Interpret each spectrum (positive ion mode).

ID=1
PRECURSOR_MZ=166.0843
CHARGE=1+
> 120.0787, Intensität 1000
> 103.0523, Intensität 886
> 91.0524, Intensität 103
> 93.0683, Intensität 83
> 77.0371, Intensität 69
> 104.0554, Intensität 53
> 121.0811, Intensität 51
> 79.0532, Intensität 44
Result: C9H12NO2+; most likely C9H11NO2 as [M+H]+. No structure assigned. (p = 0.88). Retention 0.5 min.
Candidates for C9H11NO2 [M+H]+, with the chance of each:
- 0.30 Phenylalanine, NC(Cc1ccccc1)C(=O)O
- 0.70 something else

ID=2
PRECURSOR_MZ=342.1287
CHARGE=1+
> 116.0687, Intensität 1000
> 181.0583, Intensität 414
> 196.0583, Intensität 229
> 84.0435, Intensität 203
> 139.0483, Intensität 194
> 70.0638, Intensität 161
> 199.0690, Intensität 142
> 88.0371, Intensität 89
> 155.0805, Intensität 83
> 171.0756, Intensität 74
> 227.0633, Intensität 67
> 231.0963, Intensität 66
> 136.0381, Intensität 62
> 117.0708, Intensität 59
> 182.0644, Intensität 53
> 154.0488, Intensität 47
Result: Fragments: 181.0583 C8H9N2O3+, 116.0687 C5H10NO2+. C14H20N3O7+; most likely C14H19N3O7 as [M+H]+. No structure assigned. (p = 0.91). Retention 0.6 min.
Candidates, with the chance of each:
- 0.15 O=C(O)CC(NC(=O)C1CCC(=O)N1)C(=O)N1CCCC1C(=O)O as [M+H]+ (in silico)
- 0.05 Glu-Asp-Pro, NC(CCC(=O)O)C(=O)NC(CC(=O)O)C(=O)N1CCCC1C(=O)O as [M+H-H2O]+
- 0.80 something else

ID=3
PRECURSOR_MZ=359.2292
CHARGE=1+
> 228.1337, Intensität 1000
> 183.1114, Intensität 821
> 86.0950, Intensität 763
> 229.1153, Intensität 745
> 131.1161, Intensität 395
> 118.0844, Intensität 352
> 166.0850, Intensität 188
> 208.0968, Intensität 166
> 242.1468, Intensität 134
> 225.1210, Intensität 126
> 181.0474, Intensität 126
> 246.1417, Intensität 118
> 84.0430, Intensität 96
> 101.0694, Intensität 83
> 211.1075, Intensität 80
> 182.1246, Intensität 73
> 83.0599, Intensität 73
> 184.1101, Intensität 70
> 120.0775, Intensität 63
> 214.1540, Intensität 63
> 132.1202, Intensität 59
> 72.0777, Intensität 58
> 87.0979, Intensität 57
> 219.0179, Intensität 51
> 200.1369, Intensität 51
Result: C16H31N4O5+; most likely C16H30N4O5 as [M+H]+. No structure assigned. Likely class: Carboxylic acids and derivatives. (p = 0.98). Retention 2.5 min.
Candidates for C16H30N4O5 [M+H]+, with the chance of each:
- 0.19 Ile-Gln-Val, CCC(C)C(N)C(=O)NC(CCC(N)=O)C(=O)NC(C(=O)O)C(C)C
- 0.09 Leu-Gln-Val, CC(C)CC(N)C(=O)NC(CCC(N)=O)C(=O)NC(C(=O)O)C(C)C
- 0.72 something else

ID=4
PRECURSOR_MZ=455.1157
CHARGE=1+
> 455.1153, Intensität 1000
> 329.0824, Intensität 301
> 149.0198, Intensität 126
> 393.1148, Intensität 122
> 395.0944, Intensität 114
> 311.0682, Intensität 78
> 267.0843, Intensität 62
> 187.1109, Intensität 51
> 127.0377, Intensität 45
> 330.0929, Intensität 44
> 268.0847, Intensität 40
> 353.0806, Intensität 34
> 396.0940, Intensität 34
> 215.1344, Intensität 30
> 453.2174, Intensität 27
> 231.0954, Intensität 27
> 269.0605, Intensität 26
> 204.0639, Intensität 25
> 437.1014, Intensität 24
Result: Peaks explained: 393.1148 C17H22NaO9+, 149.0198 C6H6NaO3+, 127.0377 C6H7O3+. Tentative: Licoagroside B (C18H24O12, [M+Na]+), Cc1occc(=O)c1OC1OC(COC(=O)CC(C)(O)CC(=O)O)C(O)C(O)C1O, or a close isomer. (Saccharolipids). Retention 2.6 min.

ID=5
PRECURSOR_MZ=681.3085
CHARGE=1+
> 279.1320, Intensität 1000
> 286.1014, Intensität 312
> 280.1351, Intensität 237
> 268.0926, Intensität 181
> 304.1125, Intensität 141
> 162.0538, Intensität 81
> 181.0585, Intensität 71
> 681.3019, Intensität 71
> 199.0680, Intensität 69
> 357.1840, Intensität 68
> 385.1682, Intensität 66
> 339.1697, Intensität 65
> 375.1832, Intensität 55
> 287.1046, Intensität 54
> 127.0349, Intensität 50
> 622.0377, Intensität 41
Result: C30H45N6O12+; most likely C30H44N6O12 as [M+H]+. No structure assigned. (p = 0.91). Retention 2.7 min.
Candidates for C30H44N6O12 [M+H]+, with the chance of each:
- 0.17 CC(C)C(NC(=O)C(CO)NC(=O)C(CO)NC(=O)C(N)CCC(=O)O)C(=O)N1CCCC1C(=O)NC(Cc1ccc(O)cc1)C(=O)O (in silico)
- 0.83 something else

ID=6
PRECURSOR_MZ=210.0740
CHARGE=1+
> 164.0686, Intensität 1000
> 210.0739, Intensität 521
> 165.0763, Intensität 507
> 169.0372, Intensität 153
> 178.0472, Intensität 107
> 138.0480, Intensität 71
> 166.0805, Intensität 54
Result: C10H12NO4+; most likely C10H11NO4 as [M+H]+. No structure assigned. (p = 0.98). Retention 2.8 min.

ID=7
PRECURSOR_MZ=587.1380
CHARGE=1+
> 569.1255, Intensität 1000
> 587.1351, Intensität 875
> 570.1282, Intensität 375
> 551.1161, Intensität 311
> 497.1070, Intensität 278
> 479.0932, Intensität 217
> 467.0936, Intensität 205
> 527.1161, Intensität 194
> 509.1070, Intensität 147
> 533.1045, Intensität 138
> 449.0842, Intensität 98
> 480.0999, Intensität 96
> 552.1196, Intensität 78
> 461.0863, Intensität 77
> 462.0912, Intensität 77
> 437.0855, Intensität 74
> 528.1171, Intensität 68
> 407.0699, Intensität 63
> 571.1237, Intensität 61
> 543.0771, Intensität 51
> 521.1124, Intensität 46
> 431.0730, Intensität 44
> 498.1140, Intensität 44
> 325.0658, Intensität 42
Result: Level 3: C26H28O14 | [M+Na]+ | Schaftoside or isomer | O=c1cc(-c2ccc(O)cc2)oc2c(C3OCC(O)C(O)C3O)c(O)c(C3OC(CO)C(O)C(O)C3O)c(O)c12 Ambiguous: Isoschaftoside (O=c1cc(-c2ccc(O)cc2)oc2c(C3OC(CO)C(O)C(O)C3O)c(O)c(C3OCC(O)C(O)C3O)c(O)c12) fits too. Retention 3.1 min.

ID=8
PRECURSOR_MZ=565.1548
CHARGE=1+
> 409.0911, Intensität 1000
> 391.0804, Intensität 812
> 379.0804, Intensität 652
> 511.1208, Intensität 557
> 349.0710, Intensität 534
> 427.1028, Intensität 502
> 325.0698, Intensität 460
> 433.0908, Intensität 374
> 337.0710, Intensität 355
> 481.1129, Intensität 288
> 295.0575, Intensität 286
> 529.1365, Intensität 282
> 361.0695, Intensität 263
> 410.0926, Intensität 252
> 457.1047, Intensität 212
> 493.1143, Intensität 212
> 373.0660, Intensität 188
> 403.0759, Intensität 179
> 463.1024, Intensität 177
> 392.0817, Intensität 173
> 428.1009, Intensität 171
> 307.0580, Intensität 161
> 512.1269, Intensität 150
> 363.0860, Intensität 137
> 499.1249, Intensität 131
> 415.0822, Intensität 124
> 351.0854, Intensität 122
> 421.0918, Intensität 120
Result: [M+H]+ of Isoschaftoside (C26H28O14); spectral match. c1(-c2cc(=O)c3c(O)c(C4OCC(O)C(O)C4O)c(O)c(C4OC(CO)C(O)C(O)C4O)c3o2)ccc(O)cc1 The isomer Schaftoside (O=c1cc(-c2ccc(O)cc2)oc2c(C3OCC(O)C(O)C3O)c(O)c(C3OC(CO)C(O)C(O)C3O)c(O)c12) fits about as well. Retention 3.1 min.

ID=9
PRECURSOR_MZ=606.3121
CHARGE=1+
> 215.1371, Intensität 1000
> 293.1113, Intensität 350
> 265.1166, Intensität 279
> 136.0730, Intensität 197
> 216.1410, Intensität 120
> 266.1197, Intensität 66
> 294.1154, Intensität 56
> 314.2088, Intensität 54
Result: Ion formula C29H44N5O9+; adduct and structure open. Likely class: Polypeptides. (p = 0.98). Retention 3.2 min.

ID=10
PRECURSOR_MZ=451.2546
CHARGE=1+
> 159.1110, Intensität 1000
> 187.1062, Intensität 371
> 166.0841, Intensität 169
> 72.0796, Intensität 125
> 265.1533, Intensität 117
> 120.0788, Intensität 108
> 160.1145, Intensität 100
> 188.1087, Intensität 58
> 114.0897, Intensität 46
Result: C22H35N4O6+; most likely C22H34N4O6 as [M+H]+. No structure assigned. Likely class: Polypeptides. (p = 0.99). Retention 3.2 min.
Candidates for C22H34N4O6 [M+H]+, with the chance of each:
- 0.22 CC(C)C(NC(=O)C(N)CO)C(=O)NC(C(=O)NC(Cc1ccccc1)C(=O)O)C(C)C (in silico)
- 0.78 something else

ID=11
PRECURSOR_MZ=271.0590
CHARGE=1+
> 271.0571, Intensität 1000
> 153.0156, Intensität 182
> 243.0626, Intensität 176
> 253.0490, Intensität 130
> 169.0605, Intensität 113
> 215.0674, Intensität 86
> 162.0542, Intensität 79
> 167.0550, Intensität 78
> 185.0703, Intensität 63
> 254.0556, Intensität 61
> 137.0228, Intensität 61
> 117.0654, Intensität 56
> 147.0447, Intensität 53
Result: Fragment formulas: 253.0490 C15H9O4+, 243.0626 C14H11O4+, 215.0674 C13H11O3+, 153.0156 C7H5O4+, 137.0228 C7H5O3+. Ion formula C15H11O5+; adduct and structure open. (p = 0.99). Retention 3.4 min.

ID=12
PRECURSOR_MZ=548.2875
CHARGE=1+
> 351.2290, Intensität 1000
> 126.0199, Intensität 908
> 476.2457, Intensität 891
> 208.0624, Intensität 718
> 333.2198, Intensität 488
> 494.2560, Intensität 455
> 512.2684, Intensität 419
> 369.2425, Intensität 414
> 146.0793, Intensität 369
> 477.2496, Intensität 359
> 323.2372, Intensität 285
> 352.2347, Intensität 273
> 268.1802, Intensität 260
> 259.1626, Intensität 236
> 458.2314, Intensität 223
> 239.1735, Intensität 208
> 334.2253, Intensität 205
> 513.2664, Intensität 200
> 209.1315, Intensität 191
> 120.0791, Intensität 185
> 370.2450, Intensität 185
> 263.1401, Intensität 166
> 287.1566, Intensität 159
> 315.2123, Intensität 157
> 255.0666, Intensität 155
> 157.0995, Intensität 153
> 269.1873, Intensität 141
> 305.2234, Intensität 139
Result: Assigned ions: 476.2457 C26H38NO5S+, 208.0624 C7H14NO4S+, 126.0199 C2H8NO3S+. C26H46NO9S+; most likely C26H45NO9S as [M+H]+. No structure assigned. Likely class: Steroids and steroid derivatives. (p = 0.90). Retention 3.5 min.

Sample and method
Source: Mus musculus
Instrument: maXis
Run details: time: day 0; treatment: Salmonella infection; extract: 50% methanol; material: feces; health: healthy; sex: female; method: C18 reverse phase, positive ESI, Bruker maXis Impact
Data set: SEED - Mouse Fecal Samples
